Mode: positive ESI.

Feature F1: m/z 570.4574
89.0602/999[C4H9O2+] 133.0860/702 177.1125/179[C8H17O4+] 283.1750/42[C12H27O7+] 371.2271/241[C16H35O9+]
ID: Ion C29H64NO9+, likely [M+NH4]+ of C29H60O9; structure open. Class: Organooxygen compounds. (p = 0.96). Retention 657 s.
Ranked candidates for C29H60O9 [M+NH4]+: CCCCCCCCCCCC(C)OCCOCCOCCOCCOCCOCCOCCOCCO 26%; CCCCCCCCCCCCCOCCOCCOCCOCCOCCOCCOCCOCCO 14%; CCCCCCCCCCC(CC)OCCOCCOCCOCCOCCOCCOCCOCCO (in silico) 4%; CCCCCCC(CCCCCC)OCCOCCOCCOCCOCCOCCOCCOCCO (in silico) 3%; none of these 53%

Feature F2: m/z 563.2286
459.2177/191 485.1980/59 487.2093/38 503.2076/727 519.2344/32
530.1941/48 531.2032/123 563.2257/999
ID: No confident match or formula. Retention 664 s.

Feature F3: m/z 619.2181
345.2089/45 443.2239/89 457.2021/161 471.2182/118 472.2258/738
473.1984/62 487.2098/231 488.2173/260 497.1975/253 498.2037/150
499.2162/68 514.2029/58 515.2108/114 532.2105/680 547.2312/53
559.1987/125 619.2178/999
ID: Unknown. Retention 667 s.

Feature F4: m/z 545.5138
79.0549/83[C6H7+] 81.0704/818[C6H9+] 83.0862/330[C6H11+] 85.1016/66[C6H13+] 93.0704/119[C7H9+]
95.0860/999[C7H11+] 97.1016/367[C7H13+] 107.0859/103[C8H11+] 109.1015/649[C8H13+] 111.1170/210[C8H15+]
121.1014/255 123.1171/343[C9H15+] 125.1326/52[C9H17+] 135.1167/196[C10H15+] 137.1326/128[C10H17+]
149.1327/81[C11H17+] 151.1483/65[C11H19+] 455.4613/108[C33H59+ loss of H10O5] 473.4718/172[C33H61O+ loss of H8O4] 491.4845/73[C33H63O2+ loss of 3 H2O]
ID: Ion C33H69O5+, likely [M+H]+ of C33H68O5; structure open. (p = 0.98). Retention 671 s.

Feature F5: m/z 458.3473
81.0705/80[C6H9+] 83.0861/68[C6H11+] 85.0290/999[C4H5O2+] 87.0445/109[C4H7O2+] 95.0860/82[C7H11+]
97.1016/47[C7H13+] 103.0393/94[C4H7O3+] 121.1014/59 135.1168/53[C10H15+] 141.0546/396[C7H9O3+]
265.2524/41[C18H33O+] 339.2892/496[C21H39O3+] 423.3104/392[C25H43O5+ loss of H2O + NH3]
ID: Ion C25H48NO6+, likely [M+NH4]+ of C25H44O6; structure open. (p = 0.99). Retention 672 s.

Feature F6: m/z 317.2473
81.0704/246[C6H9+] 91.0547/164[C7H7+] 93.0703/174[C7H9+] 95.0859/203[C7H11+] 105.0701/153[C8H9+]
107.0858/147[C8H11+] 109.1014/159[C8H13+] 119.0856/209[C9H11+] 121.1013/232 131.0855/125[C10H11+]
133.1012/253 135.1168/209[C10H15+] 145.1010/122[C11H13+] 147.1167/199[C11H15+] 149.1324/119[C11H17+]
159.1167/117[C12H15+] 161.1324/224[C12H17+] 175.1480/189[C13H19+] 201.1636/120[C15H21+] 267.2104/210[C20H27+ loss of CH6O2]
285.2209/265[C20H29O+ loss of CH4O] 317.2472/999[precursor]
ID: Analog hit: FA 20:5 ethyl ester | [M+H]+ | delta -14.0157 | -CH2. Ion C21H33O2+, neutral C21H32O2. Likely change: one CH2 fewer (demethylated form or lower homolog). Retention 674 s.

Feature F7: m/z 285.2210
81.0704/115[C6H9+] 117.0701/139[C9H9+] 119.0856/61[C9H11+] 129.0699/99[C10H9+] 131.0855/178[C10H11+]
141.0698/78[C11H9+] 145.1009/144[C11H13+] 157.1012/86[C12H13+] 159.1169/176[C12H15+] 169.1012/62[C13H13+]
171.1165/97[C13H15+] 173.1325/140[C13H17+] 183.1166/111[C14H15+] 185.1318/74 187.1484/116[C14H19+ loss of C6H10O]
197.1319/85[C15H17+ loss of C5H12O] 199.1480/88[C15H19+ loss of C5H10O] 201.1635/168[C15H21+ loss of C5H8O] 211.1477/120[C16H19+ loss of C4H10O] 241.1953/84[C18H25+ loss of C2H4O]
267.2105/585[C20H27+ loss of H2O] 285.2208/999[precursor]
ID: Ion formula C20H29O+; adduct and structure open. (p = 1.00) May be an in-source fragment of F6. Retention 676 s.

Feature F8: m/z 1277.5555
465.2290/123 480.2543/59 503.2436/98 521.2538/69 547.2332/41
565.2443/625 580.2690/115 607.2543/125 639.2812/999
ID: Unassigned. Retention 680 s.

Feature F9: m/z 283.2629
81.0705/981[C6H9+] 83.0861/896[C6H11+] 85.1017/536[C6H13+] 93.0703/553[C7H9+] 95.0860/999[C7H11+]
97.0653/484[C6H9O+] 97.1016/895[C7H13+] 107.0859/625[C8H11+] 109.1015/587[C8H13+] 111.0807/292[C7H11O+]
111.1172/333[C8H15+] 121.1014/798 123.1170/246[C9H15+] 125.0962/345[C8H13O+] 135.1169/941[C10H15+]
139.1118/381[C9H15O+] 149.1325/739[C11H17+] 153.1273/380[C10H17O+] 163.1481/611 177.1637/360
247.2420/711[C18H31+ loss of 2 H2O] 265.2525/424[C18H33O+ loss of H2O]
ID: Ion formula C18H35O2+; adduct and structure open. (p = 1.00). Retention 682 s.

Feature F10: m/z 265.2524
79.0548/125[C6H7+] 81.0705/531[C6H9+] 83.0861/429[C6H11+] 93.0704/234[C7H9+] 95.0860/586[C7H11+]
97.0654/78[C6H9O+] 97.1016/424[C7H13+] 107.0859/201[C8H11+] 109.1015/389[C8H13+] 111.1171/161[C8H15+]
121.1014/408 123.1170/166[C9H15+] 135.1169/415[C10H15+] 137.1324/79[C10H17+] 149.1325/252[C11H17+]
151.1479/74[C11H19+] 163.1479/131[C12H19+] 165.1635/72[C12H21+] 177.1640/81[C13H21+ loss of C5H12O] 191.1792/64[C14H23+ loss of C4H10O]
247.2419/437[C18H31+ loss of H2O] 265.2524/999[precursor]
ID: Ion formula C18H33O+; adduct and structure open. Class: Fatty Acyls. (p = 1.00) May be an in-source fragment of F9. Retention 683 s.

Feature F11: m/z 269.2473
79.0548/142[C6H7+] 81.0704/557[C6H9+] 83.0861/589[C6H11+] 93.0703/359[C7H9+] 95.0860/467[C7H11+]
97.0652/243[C6H9O+] 97.1016/513[C7H13+] 107.0858/389[C8H11+] 109.1014/319[C8H13+] 111.0807/177[C7H11O+]
111.1171/198[C8H15+] 121.1013/625 123.1169/253[C9H15+] 125.0962/133[C8H13O+] 135.1168/690[C10H15+]
137.1324/169[C10H17+] 139.1117/127[C9H15O+] 149.1324/510 153.1273/106[C10H17O+] 163.1479/309
219.2106/999[C16H27+ loss of CH6O2] 237.2210/630[C16H29O+ loss of CH4O]
ID: Ion formula C17H33O2+; adduct and structure open. Class: Fatty Acyls. (p = 1.00). Retention 695 s.
Ranked candidates for C17H34O3 [M+H-H2O]+: methyl 7-hydroxyhexadecanoate, CCCCCCCCCC(O)CCCCCC(=O)OC 7%; methyl 10-hydroxyhexadecanoate, CCCCCCC(O)CCCCCCCCC(=O)OC 7%; methyl 8-hydroxyhexadecanoate, CCCCCCCCC(O)CCCCCCC(=O)OC 6%; methyl 6-hydroxyhexadecanoate, CCCCCCCCCCC(O)CCCCC(=O)OC 5%; methyl 9-hydroxyhexadecanoate, CCCCCCCC(O)CCCCCCCC(=O)OC 3%; none of these 72%

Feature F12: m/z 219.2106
79.0549/272[C6H7+] 81.0704/405[C6H9+] 83.0863/87[C6H11+] 91.0549/64[C7H7+] 93.0704/348[C7H9+]
95.0859/379[C7H11+] 105.0705/64[C8H9+] 107.0859/340[C8H11+] 109.1014/201[C8H13+] 121.1014/679
123.1168/103[C9H15+ loss of C7H12] 135.1166/685[C10H15+ loss of C6H12] 137.0820/85 137.1329/113[C10H17+ loss of C6H10] 149.1324/354[C11H17+ loss of C5H10]
159.1173/72 161.0830/115 163.1481/299[C12H19+ loss of C4H8] 177.1638/75[C13H21+ loss of C3H6] 178.1089/132
202.1097/63 219.2106/999[precursor]
ID: Ion formula C16H27+; adduct and structure open. (p = 1.00). Retention 696 s.

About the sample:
Source given for the study: environmental samples
Instrument: Q Exactive
Preparation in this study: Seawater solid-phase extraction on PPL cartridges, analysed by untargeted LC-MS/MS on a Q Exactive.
Material: coastal sea water DOM
Extract: PPL solid-phase extraction
Dataset: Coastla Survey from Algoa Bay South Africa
